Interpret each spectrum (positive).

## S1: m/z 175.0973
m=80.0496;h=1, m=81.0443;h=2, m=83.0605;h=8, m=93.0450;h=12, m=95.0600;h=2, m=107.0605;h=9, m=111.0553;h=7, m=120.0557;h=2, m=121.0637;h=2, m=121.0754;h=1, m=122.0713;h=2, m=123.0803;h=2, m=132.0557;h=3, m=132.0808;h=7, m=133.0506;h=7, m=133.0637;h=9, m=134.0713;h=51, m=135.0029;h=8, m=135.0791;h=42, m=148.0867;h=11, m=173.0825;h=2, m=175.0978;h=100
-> The ion is C9H11N4+. Retention time: 621 s.
Peak assignments: 83.0605 C4H7N2+; 93.0450 C5H5N2+; 107.0605 C6H7N2+; 132.0557 C7H6N3+; 133.0506 C6H5N4+; 133.0637 C7H7N3+•; 134.0713 C7H8N3+; 135.0791 C7H9N3+•; 148.0867 C8H10N3+; 175.0978 C9H11N4+ precursor

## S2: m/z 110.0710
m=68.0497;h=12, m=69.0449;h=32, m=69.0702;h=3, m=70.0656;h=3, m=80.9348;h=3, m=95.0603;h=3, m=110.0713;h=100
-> The ion is C5H8N3+. Retention time: 631 s.
Peak assignments: 68.0497 C4H6N+; 69.0449 C3H5N2+; 70.0656 C4H8N+; 110.0713 C5H8N3+ precursor

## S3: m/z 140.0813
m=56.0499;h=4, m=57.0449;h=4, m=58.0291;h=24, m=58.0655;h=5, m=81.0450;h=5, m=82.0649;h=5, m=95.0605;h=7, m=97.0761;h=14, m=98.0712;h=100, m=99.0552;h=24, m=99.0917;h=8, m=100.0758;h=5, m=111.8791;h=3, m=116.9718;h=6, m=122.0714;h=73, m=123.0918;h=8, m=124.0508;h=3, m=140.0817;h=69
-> The ion is C6H10N3O+. Retention time: 621 s.
Peak assignments: 58.0291 C2H4NO+; 58.0655 C3H8N+; 81.0450 C4H5N2+; 82.0649 C5H8N+; 95.0605 C5H7N2+; 97.0761 C5H9N2+; 98.0712 C4H8N3+; 99.0552 C4H7N2O+; 122.0714 C6H8N3+; 140.0817 C6H10N3O+ precursor

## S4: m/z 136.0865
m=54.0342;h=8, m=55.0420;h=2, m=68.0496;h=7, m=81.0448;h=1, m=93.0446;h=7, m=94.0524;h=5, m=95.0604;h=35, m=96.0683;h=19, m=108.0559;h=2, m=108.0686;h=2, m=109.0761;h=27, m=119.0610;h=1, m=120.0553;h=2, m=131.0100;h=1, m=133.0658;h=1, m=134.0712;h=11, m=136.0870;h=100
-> The ion is C7H10N3+. Retention time: 633 s.
Peak assignments: 54.0342 C3H4N+; 68.0496 C4H6N+; 93.0446 C5H5N2+; 94.0524 C5H6N2+•; 95.0604 C5H7N2+; 108.0559 C5H6N3+; 109.0761 C6H9N2+; 120.0553 C6H6N3+; 136.0870 C7H10N3+ precursor

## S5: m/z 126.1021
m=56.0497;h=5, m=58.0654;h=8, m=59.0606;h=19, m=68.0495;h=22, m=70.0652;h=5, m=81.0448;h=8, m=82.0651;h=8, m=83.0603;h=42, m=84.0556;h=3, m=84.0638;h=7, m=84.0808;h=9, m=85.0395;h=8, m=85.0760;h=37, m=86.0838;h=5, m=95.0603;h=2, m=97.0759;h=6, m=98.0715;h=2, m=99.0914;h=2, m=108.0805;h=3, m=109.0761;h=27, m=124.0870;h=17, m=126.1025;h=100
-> The ion is C6H12N3+. Retention time: 623 s.
Peak assignments: 56.0497 C3H6N+; 58.0654 C3H8N+; 59.0606 C2H7N2+; 68.0495 C4H6N+; 70.0652 C4H8N+; 81.0448 C4H5N2+; 82.0651 C5H8N+; 83.0603 C4H7N2+; 84.0556 C3H6N3+; 84.0808 C5H10N+; 85.0760 C4H9N2+; 95.0603 C5H7N2+; 97.0759 C5H9N2+; 98.0715 C4H8N3+; 99.0914 C5H11N2+; 109.0761 C6H9N2+; 126.1025 C6H12N3+ precursor

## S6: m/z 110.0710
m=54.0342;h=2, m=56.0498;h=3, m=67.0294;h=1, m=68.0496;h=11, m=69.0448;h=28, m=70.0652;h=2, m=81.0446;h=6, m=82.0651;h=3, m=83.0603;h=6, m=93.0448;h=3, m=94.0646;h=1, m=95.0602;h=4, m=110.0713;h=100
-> The ion is C5H8N3+. Retention time: 623 s.
Peak assignments: 54.0342 C3H4N+; 56.0498 C3H6N+; 68.0496 C4H6N+; 69.0448 C3H5N2+; 70.0652 C4H8N+; 81.0446 C4H5N2+; 83.0603 C4H7N2+; 93.0448 C5H5N2+; 110.0713 C5H8N3+ precursor

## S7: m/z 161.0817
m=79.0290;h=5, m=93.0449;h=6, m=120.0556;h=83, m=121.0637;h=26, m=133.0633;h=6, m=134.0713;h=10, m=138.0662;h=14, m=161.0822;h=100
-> The ion is C8H9N4+. Retention time: 634 s.
Peak assignments: 79.0290 C4H3N2+; 93.0449 C5H5N2+; 120.0556 C6H6N3+; 121.0637 C6H7N3+•; 134.0713 C7H8N3+; 161.0822 C8H9N4+ precursor

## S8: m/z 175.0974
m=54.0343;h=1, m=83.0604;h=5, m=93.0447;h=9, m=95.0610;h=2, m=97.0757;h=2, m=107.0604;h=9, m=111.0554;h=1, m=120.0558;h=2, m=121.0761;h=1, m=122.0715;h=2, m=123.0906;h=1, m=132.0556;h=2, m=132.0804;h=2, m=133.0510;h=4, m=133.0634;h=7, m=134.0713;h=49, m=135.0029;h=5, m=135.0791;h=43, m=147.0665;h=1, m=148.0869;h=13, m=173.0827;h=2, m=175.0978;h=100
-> The ion is C9H11N4+. Retention time: 628 s.
Peak assignments: 83.0604 C4H7N2+; 93.0447 C5H5N2+; 107.0604 C6H7N2+; 132.0556 C7H6N3+; 133.0510 C6H5N4+; 133.0634 C7H7N3+•; 134.0713 C7H8N3+; 135.0791 C7H9N3+•; 148.0869 C8H10N3+; 175.0978 C9H11N4+ precursor

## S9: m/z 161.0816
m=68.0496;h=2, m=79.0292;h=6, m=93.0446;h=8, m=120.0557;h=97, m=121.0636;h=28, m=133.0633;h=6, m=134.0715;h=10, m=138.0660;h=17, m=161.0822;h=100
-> The ion is C8H9N4+. Retention time: 627 s.
Peak assignments: 79.0292 C4H3N2+; 93.0446 C5H5N2+; 120.0557 C6H6N3+; 121.0636 C6H7N3+•; 134.0715 C7H8N3+; 161.0822 C8H9N4+ precursor

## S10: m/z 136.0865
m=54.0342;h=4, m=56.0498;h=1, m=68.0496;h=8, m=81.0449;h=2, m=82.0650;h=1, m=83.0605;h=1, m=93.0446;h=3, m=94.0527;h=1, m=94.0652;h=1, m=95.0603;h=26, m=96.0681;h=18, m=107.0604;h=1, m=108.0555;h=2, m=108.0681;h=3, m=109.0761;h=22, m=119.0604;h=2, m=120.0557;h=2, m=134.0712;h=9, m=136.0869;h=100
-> The ion is C7H10N3+. Retention time: 627 s.
Peak assignments: 54.0342 C3H4N+; 56.0498 C3H6N+; 68.0496 C4H6N+; 81.0449 C4H5N2+; 82.0650 C5H8N+; 83.0605 C4H7N2+; 93.0446 C5H5N2+; 94.0652 C6H8N+; 95.0603 C5H7N2+; 107.0604 C6H7N2+; 108.0555 C5H6N3+; 108.0681 C6H8N2+•; 109.0761 C6H9N2+; 119.0604 C7H7N2+; 120.0557 C6H6N3+; 136.0869 C7H10N3+ precursor

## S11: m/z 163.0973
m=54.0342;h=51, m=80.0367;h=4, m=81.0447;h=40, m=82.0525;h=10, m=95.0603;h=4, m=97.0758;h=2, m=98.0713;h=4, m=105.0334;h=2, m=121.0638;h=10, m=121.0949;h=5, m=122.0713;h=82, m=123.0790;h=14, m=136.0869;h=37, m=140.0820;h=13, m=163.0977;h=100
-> The ion is C8H11N4+. Retention time: 624 s.
Peak assignments: 54.0342 C3H4N+; 81.0447 C4H5N2+; 95.0603 C5H7N2+; 98.0713 C4H8N3+; 121.0638 C6H7N3+•; 122.0713 C6H8N3+; 123.0790 C6H9N3+•; 136.0869 C7H10N3+; 163.0977 C8H11N4+ precursor

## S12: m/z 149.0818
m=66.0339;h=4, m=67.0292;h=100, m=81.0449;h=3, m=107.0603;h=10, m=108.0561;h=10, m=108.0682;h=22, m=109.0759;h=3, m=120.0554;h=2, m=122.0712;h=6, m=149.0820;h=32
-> The ion is C7H9N4+. Retention time: 634 s.
Peak assignments: 66.0339 C4H4N+; 67.0292 C3H3N2+; 107.0603 C6H7N2+; 108.0561 C5H6N3+; 108.0682 C6H8N2+•; 122.0712 C6H8N3+; 149.0820 C7H9N4+ precursor

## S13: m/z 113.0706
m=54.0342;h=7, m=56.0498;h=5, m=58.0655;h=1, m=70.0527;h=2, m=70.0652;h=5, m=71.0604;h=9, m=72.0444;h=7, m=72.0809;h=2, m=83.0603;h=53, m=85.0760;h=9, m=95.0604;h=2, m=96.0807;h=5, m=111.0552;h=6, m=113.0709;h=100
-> The ion is C5H9N2O+. Retention time: 626 s.
Peak assignments: 54.0342 C3H4N+; 56.0498 C3H6N+; 70.0652 C4H8N+; 71.0604 C3H7N2+; 72.0444 C3H6NO+; 83.0603 C4H7N2+; 85.0760 C4H9N2+; 95.0604 C5H7N2+; 113.0709 C5H9N2O+ precursor

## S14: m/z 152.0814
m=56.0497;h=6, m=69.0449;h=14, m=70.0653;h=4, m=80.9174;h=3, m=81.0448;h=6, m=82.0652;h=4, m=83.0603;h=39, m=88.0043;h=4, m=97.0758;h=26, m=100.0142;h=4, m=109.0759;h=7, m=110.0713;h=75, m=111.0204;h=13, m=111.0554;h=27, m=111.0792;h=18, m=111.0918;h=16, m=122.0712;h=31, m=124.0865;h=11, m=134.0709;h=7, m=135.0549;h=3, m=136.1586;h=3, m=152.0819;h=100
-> The ion is C7H10N3O+. Retention time: 624 s.
Peak assignments: 56.0497 C3H6N+; 69.0449 C3H5N2+; 70.0653 C4H8N+; 81.0448 C4H5N2+; 82.0652 C5H8N+; 83.0603 C4H7N2+; 97.0758 C5H9N2+; 109.0759 C6H9N2+; 110.0713 C5H8N3+; 111.0554 C5H7N2O+; 122.0712 C6H8N3+; 124.0865 C6H10N3+; 134.0709 C7H8N3+; 135.0549 C7H7N2O+; 152.0819 C7H10N3O+ precursor

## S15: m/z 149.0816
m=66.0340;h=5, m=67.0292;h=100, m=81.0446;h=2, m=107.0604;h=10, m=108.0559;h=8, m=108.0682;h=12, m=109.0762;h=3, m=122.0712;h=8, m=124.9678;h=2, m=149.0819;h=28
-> The ion is C7H9N4+. Retention time: 623 s.
Peak assignments: 66.0340 C4H4N+; 67.0292 C3H3N2+; 107.0604 C6H7N2+; 108.0559 C5H6N3+; 108.0682 C6H8N2+•; 122.0712 C6H8N3+; 149.0819 C7H9N4+ precursor

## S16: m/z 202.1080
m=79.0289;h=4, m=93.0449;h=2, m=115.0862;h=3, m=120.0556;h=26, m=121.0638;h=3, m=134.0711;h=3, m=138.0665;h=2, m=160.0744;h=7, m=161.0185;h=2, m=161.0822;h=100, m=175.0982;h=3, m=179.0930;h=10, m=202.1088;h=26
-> The ion is C10H12N5+. Retention time: 630 s.
Peak assignments: 120.0556 C6H6N3+; 161.0822 C8H9N4+; 202.1088 C10H12N5+ precursor

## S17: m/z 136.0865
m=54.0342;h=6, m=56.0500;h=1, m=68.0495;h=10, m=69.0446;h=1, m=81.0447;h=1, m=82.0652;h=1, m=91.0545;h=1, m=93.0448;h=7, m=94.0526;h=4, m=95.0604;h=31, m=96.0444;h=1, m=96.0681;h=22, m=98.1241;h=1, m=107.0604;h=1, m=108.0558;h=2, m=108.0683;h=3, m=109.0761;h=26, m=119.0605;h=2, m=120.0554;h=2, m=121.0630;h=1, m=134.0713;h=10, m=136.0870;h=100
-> The ion is C7H10N3+. Retention time: 621 s.
Peak assignments: 54.0342 C3H4N+; 68.0495 C4H6N+; 81.0447 C4H5N2+; 82.0652 C5H8N+; 93.0448 C5H5N2+; 94.0526 C5H6N2+•; 95.0604 C5H7N2+; 108.0558 C5H6N3+; 108.0683 C6H8N2+•; 109.0761 C6H9N2+; 119.0605 C7H7N2+; 120.0554 C6H6N3+; 136.0870 C7H10N3+ precursor

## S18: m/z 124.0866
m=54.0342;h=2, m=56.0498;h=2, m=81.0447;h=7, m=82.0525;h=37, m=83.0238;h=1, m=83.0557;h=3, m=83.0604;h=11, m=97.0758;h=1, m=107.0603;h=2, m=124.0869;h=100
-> The ion is C6H10N3+. Retention time: 634 s.
Peak assignments: 54.0342 C3H4N+; 56.0498 C3H6N+; 81.0447 C4H5N2+; 83.0604 C4H7N2+; 107.0603 C6H7N2+; 124.0869 C6H10N3+ precursor

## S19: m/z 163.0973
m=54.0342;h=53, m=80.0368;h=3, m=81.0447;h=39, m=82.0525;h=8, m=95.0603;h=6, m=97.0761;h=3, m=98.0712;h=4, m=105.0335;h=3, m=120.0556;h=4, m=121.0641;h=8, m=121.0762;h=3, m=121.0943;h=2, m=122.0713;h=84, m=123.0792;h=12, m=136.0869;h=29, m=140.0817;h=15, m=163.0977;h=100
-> The ion is C8H11N4+. Retention time: 629 s.
Peak assignments: 54.0342 C3H4N+; 81.0447 C4H5N2+; 95.0603 C5H7N2+; 97.0761 C5H9N2+; 98.0712 C4H8N3+; 120.0556 C6H6N3+; 121.0641 C6H7N3+•; 122.0713 C6H8N3+; 123.0792 C6H9N3+•; 136.0869 C7H10N3+; 163.0977 C8H11N4+ precursor

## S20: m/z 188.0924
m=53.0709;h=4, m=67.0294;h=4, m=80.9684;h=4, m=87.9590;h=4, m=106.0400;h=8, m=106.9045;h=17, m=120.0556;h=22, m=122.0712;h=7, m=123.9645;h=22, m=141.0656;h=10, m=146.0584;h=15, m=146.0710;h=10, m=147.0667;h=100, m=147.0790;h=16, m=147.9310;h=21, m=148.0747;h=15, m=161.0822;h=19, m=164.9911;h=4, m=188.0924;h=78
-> The ion is C9H10N5+. Retention time: 624 s.
Peak assignments: 67.0294 C3H3N2+; 106.0400 C5H4N3+; 120.0556 C6H6N3+; 122.0712 C6H8N3+; 146.0584 C7H6N4+•; 146.0710 C8H8N3+; 147.0667 C7H7N4+; 147.0790 C8H9N3+•; 148.0747 C7H8N4+•; 161.0822 C8H9N4+; 188.0924 C9H10N5+ precursor

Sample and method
Organism or sample type: Equus quagga boehmi
Mass spectrometer: Q Exactive
Method: LC-MS/MS, Q Exactive, DDA
Material: feces
Extract: 50% methanol
Dataset: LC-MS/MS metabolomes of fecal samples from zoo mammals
